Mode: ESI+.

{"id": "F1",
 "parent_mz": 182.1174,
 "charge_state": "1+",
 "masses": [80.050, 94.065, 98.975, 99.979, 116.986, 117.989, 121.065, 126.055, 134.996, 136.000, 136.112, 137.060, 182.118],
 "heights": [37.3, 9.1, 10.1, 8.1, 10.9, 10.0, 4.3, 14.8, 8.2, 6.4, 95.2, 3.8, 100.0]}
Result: Likely formula C10H15NO2 ([M+H]+, ion C10H16NO2+). Class: Carboxylic acids and derivatives. Confidence 0.91.
Candidates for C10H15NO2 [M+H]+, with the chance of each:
  4-methyl-2-(1h-pyrrol-1-yl)pentanoic acid, CC(C)CC(C(=O)O)n1cccc1 (23%)
  3-methyl-2-pyrrol-1-ylpentanoic acid, CCC(C)C(C(=O)O)n1cccc1 (6%)
  other (71%)
Peak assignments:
  182.118 C10H16NO2+ (precursor)
  136.112 C9H14N+ (loss of CH2O2)
  126.055 C6H8NO2+ (loss of C4H8)
  121.065 C8H9O+ (loss of C2H7NO)
  94.065 C6H8N+ (loss of C4H8O2)
  80.050 C5H6N+ (loss of C5H10O2)

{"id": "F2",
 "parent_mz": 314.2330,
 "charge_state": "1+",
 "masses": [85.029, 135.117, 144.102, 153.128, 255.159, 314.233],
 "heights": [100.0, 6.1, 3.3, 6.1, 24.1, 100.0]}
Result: [M+H]+ of CAR 10:1, C17H31NO4 (rule-based lipid annotation).
Peak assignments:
  314.233 C17H32NO4+ (precursor)
  255.159 C14H23O4+ (loss of C3H9N)
  153.128 C10H17O+ (loss of C7H15NO3)
  135.117 C10H15+ (loss of C7H17NO4)
  85.029 C4H5O2+

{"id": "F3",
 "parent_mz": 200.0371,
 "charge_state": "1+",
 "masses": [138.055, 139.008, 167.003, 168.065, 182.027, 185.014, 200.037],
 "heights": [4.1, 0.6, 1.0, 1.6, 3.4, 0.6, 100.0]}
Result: Composition C8H10NO3S+; not identified further. Confidence 0.99.
Peak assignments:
  200.037 C8H10NO3S+ (precursor)
  185.014 C7H7NO3S+•
  182.027 C8H8NO2S+ (loss of H2O)
  168.065 C8H10NO3+ (loss of S)
  167.003 C7H5NO2S+•
  139.008 C6H5NOS+•
  138.055 C7H8NO2+ (loss of CH2OS)

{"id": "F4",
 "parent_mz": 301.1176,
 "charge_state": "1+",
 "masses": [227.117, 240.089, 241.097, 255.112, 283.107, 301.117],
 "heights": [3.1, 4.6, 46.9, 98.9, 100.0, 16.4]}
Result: Likely formula C16H16N2O4 ([M+H]+, ion C16H17N2O4+). Confidence 0.86.
Candidates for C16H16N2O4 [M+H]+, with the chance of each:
  C=CC1=C(C)C(=CC2=C(C)C(=CCC(=O)O)C(=O)N2)NC1=O (in silico) (5%)
  C=CC1=C(C)C(=O)NC1=CC1=C(C)C(=CCC(=O)O)C(=O)N1 (in silico) (5%)
  other (90%)
Peak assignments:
  301.117 C16H17N2O4+ (precursor)
  283.107 C16H15N2O3+ (loss of H2O)
  255.112 C15H15N2O2+ (loss of CH2O2)
  241.097 C14H13N2O2+ (loss of C2H4O2)

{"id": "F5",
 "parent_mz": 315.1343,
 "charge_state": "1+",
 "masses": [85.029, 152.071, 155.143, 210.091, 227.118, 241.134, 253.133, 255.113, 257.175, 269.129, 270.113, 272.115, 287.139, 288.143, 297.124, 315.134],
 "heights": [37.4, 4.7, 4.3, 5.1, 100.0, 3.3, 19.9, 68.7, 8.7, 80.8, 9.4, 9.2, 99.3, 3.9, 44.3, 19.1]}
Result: Likely formula C17H18N2O4 ([M+H]+, ion C17H19N2O4+). Confidence 0.93.
Candidates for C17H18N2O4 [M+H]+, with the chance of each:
  C=CC1=C(C)C(=O)NC1=Cc1[nH]c(C=O)c(CCC(=O)O)c1C (18%)
  C=CC1=C(C)C(=Cc2[nH]c(C=O)c(CCC(=O)O)c2C)NC1=O (9%)
  other (73%)
Peak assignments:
  315.134 C17H19N2O4+ (precursor)
  297.124 C17H17N2O3+ (loss of H2O)
  287.139 C16H19N2O3+ (loss of CO)
  270.113 C16H16NO3+ (loss of CH3NO)
  269.129 C16H17N2O2+ (loss of CH2O2)
  255.113 C15H15N2O2+ (loss of C2H4O2)
  253.133 C16H17N2O+ (loss of CH2O3)
  227.118 C14H15N2O+ (loss of C3H4O3)
  210.091 C14H12NO+ (loss of C3H7NO3)
  152.071 C8H10NO2+ (loss of C9H9NO2)
  85.029 C4H5O2+

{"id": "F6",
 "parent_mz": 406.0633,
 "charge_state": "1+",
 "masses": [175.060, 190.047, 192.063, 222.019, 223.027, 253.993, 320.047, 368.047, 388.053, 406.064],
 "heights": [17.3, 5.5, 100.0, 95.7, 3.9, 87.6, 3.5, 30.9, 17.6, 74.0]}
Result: [M+Na]+ of Pantoprazole (C16H15F2N3O4S); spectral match. COc1ccnc(C[S+]([O-])c2nc3cc(OC(F)F)ccc3[nH]2)c1OC. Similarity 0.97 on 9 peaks.
Peak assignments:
  406.064 C16H15F2N3NaO4S+ (precursor)
  388.053 C16H13F2N3NaO3S+ (loss of H2O)
  253.993 C10H5FNO4S+ (loss of C6H10FN2Na)
  175.060 C8H10NNaO2+•

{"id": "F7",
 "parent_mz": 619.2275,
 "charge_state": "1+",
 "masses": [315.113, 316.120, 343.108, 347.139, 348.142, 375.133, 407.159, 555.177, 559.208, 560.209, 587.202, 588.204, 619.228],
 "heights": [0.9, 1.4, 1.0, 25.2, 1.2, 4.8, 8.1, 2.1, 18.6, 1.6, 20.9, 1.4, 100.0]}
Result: Likely formula C33H34N2O10 ([M+H]+, ion C33H35N2O10+). Confidence 0.95.
Peak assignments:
  619.228 C33H35N2O10+ (precursor)
  587.202 C32H31N2O9+ (loss of CH4O)
  559.208 C31H31N2O8+ (loss of C2H4O2)
  555.177 C31H27N2O8+ (loss of C2H8O2)
  407.159 C23H23N2O5+
  375.133 C22H19N2O4+
  347.139 C21H19N2O3+

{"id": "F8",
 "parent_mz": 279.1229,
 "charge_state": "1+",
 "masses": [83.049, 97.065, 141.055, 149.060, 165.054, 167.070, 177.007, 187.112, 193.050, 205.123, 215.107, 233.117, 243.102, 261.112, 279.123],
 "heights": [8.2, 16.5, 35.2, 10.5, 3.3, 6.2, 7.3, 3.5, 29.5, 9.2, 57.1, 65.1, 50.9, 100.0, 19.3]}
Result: Composition C15H19O5+; not identified further. Confidence 1.00.
Peak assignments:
  279.123 C15H19O5+ (precursor)
  261.112 C15H17O4+ (loss of H2O)
  243.102 C15H15O3+ (loss of 2 H2O)
  233.117 C14H17O3+ (loss of CH2O2)
  215.107 C14H15O2+ (loss of CH2O2 + H2O)
  205.123 C13H17O2+ (loss of C2H2O3)
  193.050 C10H9O4+ (loss of C5H10O)
  167.070 C9H11O3+ (loss of C6H8O2)
  149.060 C9H9O2+ (loss of C6H10O3)
  141.055 C7H9O3+ (loss of C8H10O2)
  97.065 C6H9O+ (loss of C9H10O4)
  83.049 C5H7O+ (loss of C10H12O4)

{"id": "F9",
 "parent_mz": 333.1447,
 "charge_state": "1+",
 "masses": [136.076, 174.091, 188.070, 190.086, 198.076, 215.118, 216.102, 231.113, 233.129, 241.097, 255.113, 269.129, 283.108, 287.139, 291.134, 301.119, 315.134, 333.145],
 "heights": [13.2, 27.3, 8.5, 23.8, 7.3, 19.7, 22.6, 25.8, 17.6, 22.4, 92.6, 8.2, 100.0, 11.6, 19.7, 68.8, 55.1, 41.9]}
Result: Likely formula C17H20N2O5 ([M+H]+, ion C17H21N2O5+). Confidence 0.94.
Peak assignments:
  333.145 C17H21N2O5+ (precursor)
  315.134 C17H19N2O4+ (loss of H2O)
  301.119 C16H17N2O4+ (loss of CH4O)
  291.134 C15H19N2O4+ (loss of C2H2O)
  287.139 C16H19N2O3+ (loss of CH2O2)
  283.108 C16H15N2O3+ (loss of CH6O2)
  269.129 C16H17N2O2+ (loss of CH2O2 + H2O)
  255.113 C15H15N2O2+ (loss of C2H6O3)
  241.097 C14H13N2O2+ (loss of C3H8O3)
  233.129 C13H17N2O2+ (loss of C4H4O3)
  231.113 C13H15N2O2+ (loss of C4H6O3)
  216.102 C13H14NO2+ (loss of C4H7NO3)
  215.118 C13H15N2O+ (loss of C4H6O4)
  198.076 C9H12NO4+ (loss of C8H9NO)
  190.086 C11H12NO2+ (loss of C6H9NO3)
  188.070 C11H10NO2+ (loss of C6H11NO3)
  174.091 C11H12NO+ (loss of C6H9NO4)
  136.076 C8H10NO+ (loss of C9H11NO4)

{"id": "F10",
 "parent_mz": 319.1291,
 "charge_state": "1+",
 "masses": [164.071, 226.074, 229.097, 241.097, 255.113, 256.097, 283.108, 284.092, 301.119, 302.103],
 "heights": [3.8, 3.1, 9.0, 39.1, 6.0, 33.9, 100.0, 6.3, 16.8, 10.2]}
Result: Likely formula C16H18N2O5 ([M+H]+, ion C16H19N2O5+). Confidence 0.98.
Candidates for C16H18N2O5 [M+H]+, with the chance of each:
  C=CC1=C(C)C(=O)NC1(O)C=C1NC(=O)C(CCC(=O)O)=C1C (19%)
  C=CC1=C(C)C(=O)NC1=CC1(O)NC(=O)C(CCC(=O)O)=C1C (8%)
  C=CC1=C(C)C(O)(C=C2NC(=O)C(CCC(=O)O)=C2C)NC1=O (6%)
  other (67%)
Peak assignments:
  302.103 C16H16NO5+ (loss of NH3)
  301.119 C16H17N2O4+ (loss of H2O)
  284.092 C16H14NO4+ (loss of H2O + NH3)
  283.108 C16H15N2O3+ (loss of 2 H2O)
  256.097 C15H14NO3+ (loss of CH5NO2)
  255.113 C15H15N2O2+ (loss of CH2O2 + H2O)
  241.097 C14H13N2O2+ (loss of C2H6O3)
  229.097 C13H13N2O2+ (loss of C3H6O3)

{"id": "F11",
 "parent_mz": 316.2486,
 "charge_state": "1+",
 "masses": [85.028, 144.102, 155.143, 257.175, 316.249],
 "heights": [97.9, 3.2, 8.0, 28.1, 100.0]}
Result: Level 3: CAR 10:0 | C17H33NO4 | [M+H]+.
Peak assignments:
  316.249 C17H34NO4+ (precursor)
  257.175 C14H25O4+ (loss of C3H9N)
  155.143 C10H19O+ (loss of C7H15NO3)
  85.028 C4H5O2+

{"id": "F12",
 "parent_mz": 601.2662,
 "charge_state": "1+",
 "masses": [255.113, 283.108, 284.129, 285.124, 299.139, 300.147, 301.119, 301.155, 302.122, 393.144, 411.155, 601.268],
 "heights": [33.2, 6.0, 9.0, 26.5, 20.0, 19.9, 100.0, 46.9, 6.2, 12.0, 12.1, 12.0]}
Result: Likely formula C33H36N4O7 ([M+H]+, ion C33H37N4O7+). Class: Tetrapyrroles and derivatives. Confidence 0.94.
Peak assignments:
  601.268 C33H37N4O7+ (precursor)
  411.155 C22H23N2O6+ (loss of C11H14N2O)
  393.144 C22H21N2O5+
  301.155 C17H21N2O3+
  301.119 C16H17N2O4+
  300.147 C17H20N2O3+•
  299.139 C17H19N2O3+
  285.124 C16H17N2O3+
  284.129 C17H18NO3+
  283.108 C16H15N2O3+
  255.113 C15H15N2O2+

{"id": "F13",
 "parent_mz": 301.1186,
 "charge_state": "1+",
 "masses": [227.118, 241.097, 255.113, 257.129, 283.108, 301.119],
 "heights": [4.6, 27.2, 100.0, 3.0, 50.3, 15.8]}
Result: Composition C16H17N2O4+; not identified further. Confidence 1.00. May be an in-source fragment of F9.
Peak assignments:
  301.119 C16H17N2O4+ (precursor)
  283.108 C16H15N2O3+ (loss of H2O)
  255.113 C15H15N2O2+ (loss of CH2O2)
  241.097 C14H13N2O2+ (loss of C2H4O2)
  227.118 C14H15N2O+ (loss of C2H2O3)

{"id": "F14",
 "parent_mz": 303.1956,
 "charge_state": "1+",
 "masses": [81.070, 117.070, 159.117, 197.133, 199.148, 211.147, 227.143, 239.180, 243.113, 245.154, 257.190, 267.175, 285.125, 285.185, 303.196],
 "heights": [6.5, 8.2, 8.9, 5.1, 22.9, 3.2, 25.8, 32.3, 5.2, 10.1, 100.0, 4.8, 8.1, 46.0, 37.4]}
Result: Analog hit: 9-hydroxy-7-(2-hydroxypropan-2-yl)-1,4a-dimethyl-2,3,4,9,10,10a-hexahydrophenanthrene-1-carboxylic acid | CC(C)(O)c1ccc2c(c1)C(O)CC1C(C)(C(=O)O)CCCC21C | [M+H-H2O]+ | delta -12.0000 | -C. Ion formula C19H27O3+. Treat the relationship as a lead only. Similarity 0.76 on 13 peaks.
Peak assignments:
  303.196 C19H27O3+ (precursor)
  285.185 C19H25O2+ (loss of H2O)
  267.175 C19H23O+ (loss of 2 H2O)
  257.190 C18H25O+ (loss of CH2O2)
  239.180 C18H23+ (loss of CH2O2 + H2O)
  211.147 C16H19+ (loss of C3H8O3)
  199.148 C15H19+ (loss of C4H8O3)
  197.133 C15H17+ (loss of C4H10O3)
  159.117 C12H15+ (loss of C7H12O3)

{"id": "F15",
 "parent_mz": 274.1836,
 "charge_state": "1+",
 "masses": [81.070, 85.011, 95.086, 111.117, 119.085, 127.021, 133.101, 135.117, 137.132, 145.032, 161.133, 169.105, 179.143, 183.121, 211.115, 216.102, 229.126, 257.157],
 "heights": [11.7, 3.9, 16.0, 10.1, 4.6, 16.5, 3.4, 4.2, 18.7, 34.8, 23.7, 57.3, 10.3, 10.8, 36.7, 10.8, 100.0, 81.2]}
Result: Composition C14H28NO2S+; not identified further. Confidence 0.93.
Peak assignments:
  257.157 C14H25O2S+ (loss of NH3)
  229.126 C12H21O2S+ (loss of C2H7N)
  211.115 C12H19OS+ (loss of C2H9NO)
  183.121 C11H19S+ (loss of C3H9NO2)
  179.143 C12H19O+ (loss of C2H9NOS)
  169.105 C10H17S+ (loss of C4H11NO2)
  161.133 C12H17+ (loss of C2H11NO2S)
  145.032 C6H9O2S+ (loss of C8H19N)
  137.132 C10H17+ (loss of C4H11NO2S)
  135.117 C10H15+ (loss of C4H13NO2S)
  127.021 C6H7OS+ (loss of C8H21NO)
  119.085 C9H11+ (loss of C5H17NO2S)
  111.117 C8H15+ (loss of C6H13NO2S)
  95.086 C7H11+ (loss of C7H17NO2S)
  81.070 C6H9+ (loss of C8H19NO2S)

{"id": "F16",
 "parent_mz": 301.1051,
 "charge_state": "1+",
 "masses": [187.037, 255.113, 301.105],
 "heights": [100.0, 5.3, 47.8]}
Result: Composition C15H18NaO5+; not identified further. This ion alone may not settle the call. Confidence 0.98.
Peak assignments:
  301.105 C15H18NaO5+ (precursor)
  187.037 C9H8NaO3+ (loss of C6H10O2)

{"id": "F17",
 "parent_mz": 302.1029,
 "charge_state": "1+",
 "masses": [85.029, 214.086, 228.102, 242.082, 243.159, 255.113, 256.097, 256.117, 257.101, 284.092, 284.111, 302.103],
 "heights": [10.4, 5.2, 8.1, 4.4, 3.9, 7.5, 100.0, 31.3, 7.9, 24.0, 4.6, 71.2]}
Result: Composition C16H16NO5+; not identified further. Confidence 0.99.
Peak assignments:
  302.103 C16H16NO5+ (precursor)
  284.092 C16H14NO4+ (loss of H2O)
  256.097 C15H14NO3+ (loss of CH2O2)
  242.082 C14H12NO3+ (loss of C2H4O2)
  228.102 C14H14NO2+ (loss of C2H2O3)
  214.086 C13H12NO2+ (loss of C3H4O3)
  85.029 C4H5O2+

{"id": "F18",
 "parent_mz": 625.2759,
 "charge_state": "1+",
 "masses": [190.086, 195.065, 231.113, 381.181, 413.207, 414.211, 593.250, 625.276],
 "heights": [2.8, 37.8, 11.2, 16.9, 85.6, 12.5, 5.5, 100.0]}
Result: Likely formula C33H40N2O10 ([M+H]+, ion C33H41N2O10+). Confidence 0.99.
Candidates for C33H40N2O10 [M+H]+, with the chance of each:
  COC(=O)C1C2CC3N(CCC34C(=O)Nc3cc(OC)ccc34)CC2CC(OC(=O)c2cc(OC)c(OC)c(OC)c2)C1OC (in silico) (13%)
  COC(=O)C1C2CC3C4=Nc5cc(OC)c(O)cc5C4CCN3CC2CC(OC(=O)c2cc(OC)c(OC)c(OC)c2)C1OC (in silico) (3%)
  other (84%)
Peak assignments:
  625.276 C33H41N2O10+ (precursor)
  593.250 C32H37N2O9+ (loss of CH4O)
  413.207 C23H29N2O5+
  381.181 C22H25N2O4+
  231.113 C13H15N2O2+
  195.065 C10H11O4+

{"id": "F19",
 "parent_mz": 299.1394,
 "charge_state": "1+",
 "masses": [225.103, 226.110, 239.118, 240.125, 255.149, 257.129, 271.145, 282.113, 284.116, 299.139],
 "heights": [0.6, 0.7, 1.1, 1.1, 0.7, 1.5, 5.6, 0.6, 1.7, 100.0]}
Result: Level 4: C17H18N2O3 | [M+H]+.
Peak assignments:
  299.139 C17H19N2O3+ (precursor)
  284.116 C16H16N2O3+•
  282.113 C17H16NO3+ (loss of NH3)
  271.145 C16H19N2O2+ (loss of CO)
  257.129 C15H17N2O2+ (loss of C2H2O)
  255.149 C16H19N2O+ (loss of CO2)
  240.125 C15H16N2O+•
  239.118 C15H15N2O+ (loss of C2H4O2)
  226.110 C14H14N2O+•
  225.103 C14H13N2O+ (loss of C3H6O2)

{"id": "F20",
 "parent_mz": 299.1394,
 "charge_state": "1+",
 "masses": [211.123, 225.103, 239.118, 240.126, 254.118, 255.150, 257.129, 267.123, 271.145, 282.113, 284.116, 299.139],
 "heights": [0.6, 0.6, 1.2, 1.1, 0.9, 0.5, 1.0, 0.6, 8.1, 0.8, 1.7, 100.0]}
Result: C17H19N2O3+ fits the precursor and fragments; [M+H]+ of C17H18N2O3. Structure not assigned.
Peak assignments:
  299.139 C17H19N2O3+ (precursor)
  284.116 C16H16N2O3+•
  282.113 C17H16NO3+ (loss of NH3)
  271.145 C16H19N2O2+ (loss of CO)
  257.129 C15H17N2O2+ (loss of C2H2O)
  255.150 C16H19N2O+ (loss of CO2)
  254.118 C16H16NO2+ (loss of CH3NO)
  240.126 C15H16N2O+•
  239.118 C15H15N2O+ (loss of C2H4O2)
  225.103 C14H13N2O+ (loss of C3H6O2)
  211.123 C14H15N2+ (loss of C3H4O3)

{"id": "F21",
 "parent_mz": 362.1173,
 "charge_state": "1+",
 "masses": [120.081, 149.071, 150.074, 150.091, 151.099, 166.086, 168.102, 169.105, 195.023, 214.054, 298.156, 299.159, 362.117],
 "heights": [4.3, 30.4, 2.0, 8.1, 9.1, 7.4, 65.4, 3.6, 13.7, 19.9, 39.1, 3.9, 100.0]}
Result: Level 3: C17H19N3O4S | [M+H]+ | Omeprazole sulfone or isomer | COc1ccc2[nH]c(S(=O)(=O)Cc3ncc(C)c(OC)c3C)nc2c1. Class: Organoheterocyclic compounds > Benzimidazoles. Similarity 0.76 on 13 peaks.
Peak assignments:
  362.117 C17H20N3O4S+ (precursor)
  298.156 C17H20N3O2+ (loss of O2S)
  214.054 C9H12NO3S+ (loss of C8H8N2O)
  168.102 C9H14NO2+ (loss of C8H6N2O2S)
  166.086 C9H12NO2+ (loss of C8H8N2O2S)
  151.099 C9H13NO+•
  150.091 C9H12NO+
  149.071 C8H9N2O+
  120.081 C8H10N+

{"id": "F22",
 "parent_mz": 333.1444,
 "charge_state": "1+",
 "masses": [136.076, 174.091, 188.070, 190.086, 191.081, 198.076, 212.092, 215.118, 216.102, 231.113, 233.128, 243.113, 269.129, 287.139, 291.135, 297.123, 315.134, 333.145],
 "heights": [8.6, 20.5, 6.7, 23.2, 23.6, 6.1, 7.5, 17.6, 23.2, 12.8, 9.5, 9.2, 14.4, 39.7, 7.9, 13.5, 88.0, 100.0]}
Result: Best ion formula, uncertain: C17H21N2O5+. Confidence 0.88.
Peak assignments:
  333.145 C17H21N2O5+ (precursor)
  315.134 C17H19N2O4+ (loss of H2O)
  297.123 C17H17N2O3+ (loss of 2 H2O)
  291.135 C15H19N2O4+ (loss of C2H2O)
  287.139 C16H19N2O3+ (loss of CH2O2)
  269.129 C16H17N2O2+ (loss of CH2O2 + H2O)
  243.113 C14H15N2O2+ (loss of C3H6O3)
  233.128 C13H17N2O2+ (loss of C4H4O3)
  231.113 C13H15N2O2+ (loss of C4H6O3)
  216.102 C13H14NO2+ (loss of C4H7NO3)
  215.118 C13H15N2O+ (loss of C4H6O4)
  212.092 C10H14NO4+ (loss of C7H7NO)
  198.076 C9H12NO4+ (loss of C8H9NO)
  191.081 C10H11N2O2+ (loss of C7H10O3)
  190.086 C11H12NO2+ (loss of C6H9NO3)
  188.070 C11H10NO2+ (loss of C6H11NO3)
  174.091 C11H12NO+ (loss of C6H9NO4)
  136.076 C8H10NO+ (loss of C9H11NO4)

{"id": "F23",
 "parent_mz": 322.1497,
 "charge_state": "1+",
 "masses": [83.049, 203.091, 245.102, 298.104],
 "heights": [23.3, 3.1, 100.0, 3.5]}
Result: Likely formula C13H20O8 ([M+NH4]+, ion C13H24NO8+). Class: Carboxylic acids and derivatives. Confidence 0.99.
Candidates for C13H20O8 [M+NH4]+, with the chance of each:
  Pentaerythritol tetraacetate, CC(=O)OCC(COC(C)=O)(COC(C)=O)COC(C)=O (48%)
  methyl 4-acetyloxy-3,3-bis(acetyloxymethyl)butanoate, COC(=O)CC(COC(C)=O)(COC(C)=O)COC(C)=O (4%)
  other (48%)
Peak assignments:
  245.102 C11H17O6+ (loss of C2H7NO2)
  83.049 C5H7O+

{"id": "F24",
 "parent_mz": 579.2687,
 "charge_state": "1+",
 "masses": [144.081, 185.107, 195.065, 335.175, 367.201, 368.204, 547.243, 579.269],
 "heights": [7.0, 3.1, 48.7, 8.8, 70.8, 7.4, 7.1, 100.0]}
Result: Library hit: Deserpidine; C32H38N2O8; [M+H]+; C1C2CN3CCc4c([nH]c5ccccc45)C3CC2C(C(=O)OC)C(OC)C1OC(=O)c1cc(OC)c(OC)c(OC)c1. Isomers are not excluded. (Yohimbine alkaloids).
Peak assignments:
  579.269 C32H39N2O8+ (precursor)
  367.201 C22H27N2O3+
  335.175 C21H23N2O2+
  195.065 C10H11O4+
  185.107 C12H13N2+
  144.081 C10H10N+

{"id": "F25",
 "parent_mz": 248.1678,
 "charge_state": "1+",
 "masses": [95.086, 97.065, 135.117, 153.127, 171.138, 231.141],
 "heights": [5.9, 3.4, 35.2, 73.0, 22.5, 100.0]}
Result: Best ion formula, uncertain: C12H26NO2S+. Confidence 0.80.
Peak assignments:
  231.141 C12H23O2S+ (loss of NH3)
  171.138 C10H19O2+ (loss of C2H7NS)
  153.127 C10H17O+ (loss of C2H9NOS)
  135.117 C10H15+ (loss of C2H11NO2S)
  95.086 C7H11+ (loss of C5H15NO2S)

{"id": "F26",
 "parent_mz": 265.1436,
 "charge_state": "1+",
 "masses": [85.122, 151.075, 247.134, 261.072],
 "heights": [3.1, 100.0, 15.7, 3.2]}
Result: Composition C15H21O4+; not identified further. Confidence 0.98.
Peak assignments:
  247.134 C15H19O3+ (loss of H2O)
  151.075 C9H11O2+ (loss of C6H10O2)

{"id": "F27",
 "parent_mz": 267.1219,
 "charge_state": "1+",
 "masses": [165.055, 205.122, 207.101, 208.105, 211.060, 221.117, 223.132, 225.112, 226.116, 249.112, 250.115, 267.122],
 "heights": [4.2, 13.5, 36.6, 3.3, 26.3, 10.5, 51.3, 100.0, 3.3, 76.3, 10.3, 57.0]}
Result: Composition C14H19O5+; not identified further. Confidence 1.00.
Peak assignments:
  267.122 C14H19O5+ (precursor)
  249.112 C14H17O4+ (loss of H2O)
  225.112 C12H17O4+ (loss of C2H2O)
  223.132 C13H19O3+ (loss of CO2)
  221.117 C13H17O3+ (loss of CH2O2)
  211.060 C10H11O5+ (loss of C4H8)
  207.101 C12H15O3+ (loss of C2H4O2)
  205.122 C13H17O2+ (loss of CH2O3)
  165.055 C9H9O3+ (loss of C5H10O2)

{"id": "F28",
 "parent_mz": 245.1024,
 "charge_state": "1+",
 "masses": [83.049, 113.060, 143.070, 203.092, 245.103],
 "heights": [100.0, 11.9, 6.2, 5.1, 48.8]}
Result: Composition C11H17O6+; not identified further. Confidence 0.99.
Peak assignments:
  245.103 C11H17O6+ (precursor)
  203.092 C9H15O5+ (loss of C2H2O)
  143.070 C7H11O3+ (loss of C4H6O3)
  113.060 C6H9O2+ (loss of C5H8O4)
  83.049 C5H7O+ (loss of C6H10O5)

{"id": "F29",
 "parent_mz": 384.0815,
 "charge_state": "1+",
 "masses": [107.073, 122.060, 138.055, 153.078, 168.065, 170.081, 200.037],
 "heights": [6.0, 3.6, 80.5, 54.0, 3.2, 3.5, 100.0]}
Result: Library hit: Pantoprazole; C16H15F2N3O4S; [M+H]+; c12cc(OC(F)F)ccc1[nH]c([S+]([O-])Cc1nccc(OC)c1OC)n2. Belongs to Organoheterocyclic compounds / Benzimidazoles.
Peak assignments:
  200.037 C8H10NO3S+ (loss of C8H6F2N2O)
  153.078 C8H11NO2+•
  138.055 C7H8NO2+
  122.060 C7H8NO+
